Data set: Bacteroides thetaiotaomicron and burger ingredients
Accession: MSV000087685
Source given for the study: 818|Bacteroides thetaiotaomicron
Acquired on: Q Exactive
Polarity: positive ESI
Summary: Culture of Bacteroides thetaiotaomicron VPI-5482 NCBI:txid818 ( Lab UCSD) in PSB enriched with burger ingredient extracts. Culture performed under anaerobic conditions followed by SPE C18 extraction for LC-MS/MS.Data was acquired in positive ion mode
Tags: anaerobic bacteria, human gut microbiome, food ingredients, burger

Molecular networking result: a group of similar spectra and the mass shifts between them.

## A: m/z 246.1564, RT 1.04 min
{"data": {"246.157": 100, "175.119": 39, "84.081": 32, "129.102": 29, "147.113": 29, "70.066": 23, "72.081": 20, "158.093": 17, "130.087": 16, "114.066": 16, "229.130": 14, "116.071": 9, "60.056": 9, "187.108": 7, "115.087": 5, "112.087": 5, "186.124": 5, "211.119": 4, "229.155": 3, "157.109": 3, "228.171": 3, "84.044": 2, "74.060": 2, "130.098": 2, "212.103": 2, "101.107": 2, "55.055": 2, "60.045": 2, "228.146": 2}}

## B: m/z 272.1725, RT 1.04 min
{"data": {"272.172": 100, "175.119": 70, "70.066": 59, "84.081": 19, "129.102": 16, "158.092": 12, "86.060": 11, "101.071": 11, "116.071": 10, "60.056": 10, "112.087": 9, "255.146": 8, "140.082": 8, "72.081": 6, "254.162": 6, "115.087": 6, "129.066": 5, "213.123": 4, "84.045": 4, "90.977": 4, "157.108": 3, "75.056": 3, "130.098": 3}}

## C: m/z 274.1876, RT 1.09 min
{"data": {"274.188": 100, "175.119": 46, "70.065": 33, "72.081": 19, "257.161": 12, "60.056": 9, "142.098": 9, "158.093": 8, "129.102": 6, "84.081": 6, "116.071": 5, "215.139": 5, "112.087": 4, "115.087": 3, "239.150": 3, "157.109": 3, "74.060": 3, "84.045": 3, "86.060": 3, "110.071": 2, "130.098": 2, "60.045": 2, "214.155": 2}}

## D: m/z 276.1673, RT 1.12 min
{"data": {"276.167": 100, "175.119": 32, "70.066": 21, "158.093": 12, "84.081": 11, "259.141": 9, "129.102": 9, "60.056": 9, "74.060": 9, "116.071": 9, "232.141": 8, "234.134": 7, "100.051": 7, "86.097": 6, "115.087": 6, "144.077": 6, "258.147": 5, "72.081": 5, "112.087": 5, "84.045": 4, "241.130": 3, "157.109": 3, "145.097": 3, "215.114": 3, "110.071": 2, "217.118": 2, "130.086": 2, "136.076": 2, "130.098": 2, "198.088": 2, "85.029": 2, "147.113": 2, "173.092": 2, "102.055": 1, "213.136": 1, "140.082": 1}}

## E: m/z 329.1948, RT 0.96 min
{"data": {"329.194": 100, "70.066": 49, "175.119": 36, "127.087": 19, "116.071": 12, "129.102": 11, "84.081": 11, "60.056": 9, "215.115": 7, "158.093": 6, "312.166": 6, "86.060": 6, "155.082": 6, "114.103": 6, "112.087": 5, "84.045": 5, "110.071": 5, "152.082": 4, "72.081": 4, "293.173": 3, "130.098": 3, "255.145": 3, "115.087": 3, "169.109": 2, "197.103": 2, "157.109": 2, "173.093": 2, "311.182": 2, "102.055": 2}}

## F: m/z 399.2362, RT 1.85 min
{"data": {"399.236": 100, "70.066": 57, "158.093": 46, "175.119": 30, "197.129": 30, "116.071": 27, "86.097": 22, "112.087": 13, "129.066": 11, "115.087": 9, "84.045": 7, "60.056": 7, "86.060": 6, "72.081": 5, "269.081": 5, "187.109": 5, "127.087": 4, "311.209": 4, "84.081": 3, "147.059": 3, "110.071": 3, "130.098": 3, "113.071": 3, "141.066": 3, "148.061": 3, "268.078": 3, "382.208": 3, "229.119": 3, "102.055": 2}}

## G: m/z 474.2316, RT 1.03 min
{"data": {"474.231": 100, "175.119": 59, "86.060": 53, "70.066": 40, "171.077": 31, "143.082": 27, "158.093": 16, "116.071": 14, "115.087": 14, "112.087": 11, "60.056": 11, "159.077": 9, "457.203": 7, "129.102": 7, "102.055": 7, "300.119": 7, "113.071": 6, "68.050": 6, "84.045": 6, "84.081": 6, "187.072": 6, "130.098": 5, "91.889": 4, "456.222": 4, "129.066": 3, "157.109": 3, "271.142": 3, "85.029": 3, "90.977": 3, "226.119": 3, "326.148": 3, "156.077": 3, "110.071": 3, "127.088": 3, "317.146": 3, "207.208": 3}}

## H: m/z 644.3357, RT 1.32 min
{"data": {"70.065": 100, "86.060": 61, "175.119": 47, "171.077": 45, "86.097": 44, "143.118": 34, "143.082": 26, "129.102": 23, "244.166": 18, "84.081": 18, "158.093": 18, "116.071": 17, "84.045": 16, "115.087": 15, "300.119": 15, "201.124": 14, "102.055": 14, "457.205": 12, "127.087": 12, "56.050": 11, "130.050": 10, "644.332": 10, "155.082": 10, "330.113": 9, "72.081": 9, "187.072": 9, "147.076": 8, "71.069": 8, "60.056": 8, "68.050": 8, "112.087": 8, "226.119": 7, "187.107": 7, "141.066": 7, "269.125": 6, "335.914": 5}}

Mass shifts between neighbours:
E vs B: delta m/z 57.022, +C2H3NO
C vs B: delta m/z 2.015, +H2
B vs A: delta m/z 26.016, +C2H2
G vs B: delta m/z 202.059, +C7H10N2O5
E vs D: delta m/z 53.028, +C3H3N
F vs C: delta m/z 125.049, +C6H7NO2
H vs G: delta m/z 170.104, +C8H14N2O2

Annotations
B: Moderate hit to Prolylarginine, N=C(N)NCCCC(NC(=O)C1CCCN1)C(=O)O; C11H21N5O3 as [M+H]+. The formula is firmer than the structure. Belongs to Organic acids and derivatives > Carboxylic acids and derivatives.
E: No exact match. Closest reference: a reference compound, CCC(C)C(N)C(=O)N1CCCC1C(=O)NC(CCCN=C(N)N)C(=O)O ([M+H]+ 385.2558), shifted by -56.0626 (-C4H8). Ion C13H25N6O4+, neutral C13H24N6O4. Treat the relationship as a lead only.
C: Assigned ions: 175.119 C6H15N4O2+, 70.065 C4H8N+. Ion C11H24N5O3+, likely [M+H]+ of C11H23N5O3; structure open. Class: Carboxylic acids and derivatives.
A: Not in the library, but it fragments like Valylarginine (CC(C)C(N)C(=O)NC(CCCN=C(N)N)C(=O)O) offset by -28.0313 = -C2H4. Formula C9H19N5O3, [M+H]+. The scaffold is a hypothesis.
G: Ion C18H32N7O8+, likely [M+H]+ of C18H31N7O8; structure open. Class: Polypeptides.
D: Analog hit: Valylarginine | CC(C)C(N)C(=O)NC(CCCN=C(N)N)C(=O)O | [M+H]+ | delta +1.9793 | +O -CH2. So [M+H]+ of C10H21N5O4. The link is tentative.
F: [M+H]+ of Pyroglutamylisoleucylarginine (C17H30N6O5); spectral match. CCC(C)C(NC(=O)C1CCC(=O)N1)C(=O)NC(CCCN=C(N)N)C(=O)O Isomers are not excluded.
H: Ion C26H46N9O10+, likely [M+H]+ of C26H45N9O10; structure open.
